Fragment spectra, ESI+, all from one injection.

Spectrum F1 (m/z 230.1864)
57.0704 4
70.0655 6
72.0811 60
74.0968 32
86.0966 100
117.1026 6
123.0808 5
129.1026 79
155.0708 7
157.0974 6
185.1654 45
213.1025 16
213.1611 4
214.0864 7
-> C11H24N3O2+; most likely C11H23N3O2 as [M+H]+. No structure assigned. It comes off at 127 s.
Fragment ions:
57.0704: C4H9+
70.0655: C4H8N+
72.0811: C4H10N+
74.0968: C4H12N+
86.0966: C5H12N+
117.1026: C5H13N2O+
123.0808: C8H11O+
129.1026: C6H13N2O+
157.0974: C7H13N2O2+ (loss of C4H11N)
185.1654: C10H21N2O+ (loss of CH3NO)
213.1611: C11H21N2O2+ (loss of NH3)

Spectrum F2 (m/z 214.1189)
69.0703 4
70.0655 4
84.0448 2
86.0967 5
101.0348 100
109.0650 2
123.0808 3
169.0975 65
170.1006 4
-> C9H16N3O3+; most likely C9H15N3O3 as [M+H]+. No structure assigned. It comes off at 130 s.
Fragment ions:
69.0703: C5H9+
70.0655: C4H8N+
86.0967: C5H12N+
101.0348: C3H5N2O2+
169.0975: C8H13N2O2+ (loss of CH3NO)

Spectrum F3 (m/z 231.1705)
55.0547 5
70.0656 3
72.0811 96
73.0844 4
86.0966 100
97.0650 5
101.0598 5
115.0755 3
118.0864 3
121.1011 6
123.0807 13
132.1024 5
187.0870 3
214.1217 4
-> Tentative: ValylIsoleucine (C11H22N2O3, [M+H]+), CCC(C)C(NC(=O)C(N)C(C)C)C(=O)O, or a close isomer. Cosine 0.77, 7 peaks. It comes off at 150 s.
Fragment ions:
55.0547: C4H7+
70.0656: C4H8N+
72.0811: C4H10N+
86.0966: C5H12N+
132.1024: C6H14NO2+ (loss of C5H9NO)

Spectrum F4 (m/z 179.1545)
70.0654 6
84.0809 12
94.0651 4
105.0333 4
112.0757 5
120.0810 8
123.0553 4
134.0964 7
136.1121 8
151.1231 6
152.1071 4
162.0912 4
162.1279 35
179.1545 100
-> C11H19N2+; most likely C11H18N2 as [M+H]+. No structure assigned. It comes off at 152 s.
Fragment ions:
70.0654: C4H8N+
84.0809: C5H10N+ (loss of C6H9N)
94.0651: C6H8N+ (loss of C5H11N)
120.0810: C8H10N+ (loss of C3H9N)
134.0964: C9H12N+ (loss of C2H7N)
136.1121: C9H14N+ (loss of C2H5N)
151.1231: C9H15N2+ (loss of C2H4)
162.1279: C11H16N+ (loss of NH3)
179.1545: precursor

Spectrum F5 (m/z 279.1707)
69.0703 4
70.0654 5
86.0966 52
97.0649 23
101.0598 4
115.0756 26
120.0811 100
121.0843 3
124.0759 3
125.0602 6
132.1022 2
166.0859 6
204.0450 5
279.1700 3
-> C15H23N2O3+; most likely C15H22N2O3 as [M+H]+. No structure assigned. Class: Carboxylic acids and derivatives. It comes off at 153 s.
Fragment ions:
70.0654: C4H8N+
86.0966: C5H12N+
97.0649: C6H9O+
115.0756: C6H11O2+
120.0811: C8H10N+
125.0602: C7H9O2+
166.0859: C9H12NO2+
279.1700: precursor

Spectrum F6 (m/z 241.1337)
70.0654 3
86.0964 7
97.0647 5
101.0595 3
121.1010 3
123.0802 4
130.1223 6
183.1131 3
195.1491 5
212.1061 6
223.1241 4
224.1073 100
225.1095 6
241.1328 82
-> Ion formula C15H17N2O+; adduct and structure open. It comes off at 158 s.
Fragment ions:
86.0964: C5H12N+
97.0647: C6H9O+
123.0802: C8H11O+
224.1073: C15H14NO+ (loss of NH3)
241.1328: precursor

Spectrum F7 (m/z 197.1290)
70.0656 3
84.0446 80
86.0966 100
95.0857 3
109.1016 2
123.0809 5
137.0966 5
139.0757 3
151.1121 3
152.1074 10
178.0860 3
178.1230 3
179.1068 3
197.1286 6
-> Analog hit: a known compound | C=CC=CC(=O)NCCCCCN | [M+H]+ | delta +13.9793 | +O -H2. So [M+H]+ of C10H16N2O2. The link is tentative. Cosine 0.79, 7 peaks. It comes off at 168 s.
Fragment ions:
84.0446: C4H6NO+
86.0966: C5H12N+
152.1074: C9H14NO+ (loss of CH3NO)
197.1286: precursor

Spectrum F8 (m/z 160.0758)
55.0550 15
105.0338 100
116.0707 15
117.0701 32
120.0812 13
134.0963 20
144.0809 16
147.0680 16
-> Tentative composition C10H10NO+. It comes off at 174 s.
Fragment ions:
55.0550: C4H7+
105.0338: C7H5O+ (loss of C3H5N)
117.0701: C9H9+ (loss of HNCO)
147.0680: C9H9NO+•

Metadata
Organism or sample type: Homo sapiens
Acquired on: Q Exactive
Preparation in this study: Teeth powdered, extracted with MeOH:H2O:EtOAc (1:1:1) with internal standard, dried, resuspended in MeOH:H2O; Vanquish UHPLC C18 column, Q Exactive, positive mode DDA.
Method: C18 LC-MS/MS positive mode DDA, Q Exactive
Treatment: hydrogen peroxide bleaching
Material: tooth crown (enamel and dentin)
Dataset: phase 3 300 human teeth samples
